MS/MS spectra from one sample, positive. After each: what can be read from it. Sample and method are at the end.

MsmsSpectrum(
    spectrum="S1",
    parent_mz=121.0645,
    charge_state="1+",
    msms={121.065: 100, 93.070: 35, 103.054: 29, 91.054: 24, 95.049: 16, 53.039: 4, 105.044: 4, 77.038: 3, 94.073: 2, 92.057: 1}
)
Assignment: Composition C8H9O+; not identified further. Possibly formed in the source. Confidence 1.00. Retention 544 s.

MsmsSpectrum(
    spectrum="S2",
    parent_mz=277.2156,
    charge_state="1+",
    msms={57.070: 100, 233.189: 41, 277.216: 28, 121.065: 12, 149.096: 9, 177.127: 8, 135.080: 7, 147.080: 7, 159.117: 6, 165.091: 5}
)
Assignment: Composition C18H29O2+; not identified further. Possibly formed in the source. Confidence 1.00. Retention 542 s.

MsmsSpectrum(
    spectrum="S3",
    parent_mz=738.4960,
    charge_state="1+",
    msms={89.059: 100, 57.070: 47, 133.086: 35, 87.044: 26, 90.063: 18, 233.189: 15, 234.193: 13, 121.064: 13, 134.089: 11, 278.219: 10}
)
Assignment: C37H72NO13+; most likely C37H68O13 as [M+NH4]+. No structure assigned. Confidence 0.91. Retention 533 s.

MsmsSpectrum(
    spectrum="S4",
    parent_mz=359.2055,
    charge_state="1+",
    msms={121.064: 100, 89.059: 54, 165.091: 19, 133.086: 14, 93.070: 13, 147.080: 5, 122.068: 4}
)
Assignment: Composition C18H31O7+; not identified further. Likely class: Phenol ethers. Confidence 1.00. Retention 543 s.

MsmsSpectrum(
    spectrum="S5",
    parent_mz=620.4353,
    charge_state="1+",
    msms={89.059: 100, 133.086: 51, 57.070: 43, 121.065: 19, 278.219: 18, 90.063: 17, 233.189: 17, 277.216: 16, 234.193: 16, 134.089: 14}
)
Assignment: C32H62NO10+; most likely C32H58O10 as [M+NH4]+. No structure assigned. Confidence 0.94. Retention 540 s.
Structure candidates for C32H58O10 [M+NH4]+, most likely first: Igepal CA, CC(C)(C)CC(C)(C)c1ccc(OCCOCCOCCOCCOCCOCCOCCOCCOCCO)cc1 (0.48); CCCCCCCCc1ccc(OCCOCCOCCOCCOCCOCCOCCOCCOCCO)cc1 (0.10); something else (0.42)

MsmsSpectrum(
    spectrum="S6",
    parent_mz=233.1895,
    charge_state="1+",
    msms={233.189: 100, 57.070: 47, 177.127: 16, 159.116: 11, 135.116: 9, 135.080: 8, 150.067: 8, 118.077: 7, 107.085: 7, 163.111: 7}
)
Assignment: Composition C16H25O+; not identified further. Confidence 1.00. May be an in-source fragment of S2. Retention 542 s.

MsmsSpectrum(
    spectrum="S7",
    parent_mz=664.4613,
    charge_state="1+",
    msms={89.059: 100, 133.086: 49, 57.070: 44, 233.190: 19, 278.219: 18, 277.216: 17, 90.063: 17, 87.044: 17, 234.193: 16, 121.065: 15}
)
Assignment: C34H66NO11+; most likely C34H62O11 as [M+NH4]+. No structure assigned. Confidence 0.95. Retention 537 s.
Structure candidates for C34H62O11 [M+NH4]+, most likely first: Oxtoxynol-10, CC(C)(C)CC(C)(C)c1ccc(OCCOCCOCCOCCOCCOCCOCCOCCOCCOCCO)cc1 (0.48); CCCCCCCCc1ccc(OCCOCCOCCOCCOCCOCCOCCOCCOCCOCCO)cc1 (0.10); something else (0.42)

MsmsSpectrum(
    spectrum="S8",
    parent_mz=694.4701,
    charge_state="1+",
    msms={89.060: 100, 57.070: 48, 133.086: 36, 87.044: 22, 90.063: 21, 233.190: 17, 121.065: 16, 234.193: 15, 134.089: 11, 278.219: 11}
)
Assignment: C35H68NO12+; most likely C35H64O12 as [M+NH4]+. No structure assigned. Confidence 0.91. Retention 535 s.

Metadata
Source: Staphylococcus aureus
Acquired on: Q Exactive Plus
Study design: Staphylococcus aureus lipoprotein Lpl1 from strain SA113 was digested with trypsin and the resulting lipopeptides analysed by LC-MS/MS to determine their lipid moiety structures (diacyl and triacyl).
Material: purified lipoprotein Lpl1 tryptic digest
Strain: SA113
Extract: trypsin digest in MeOH/H2O 1:1
Dataset: Staphylococcus aureus lipopeptides
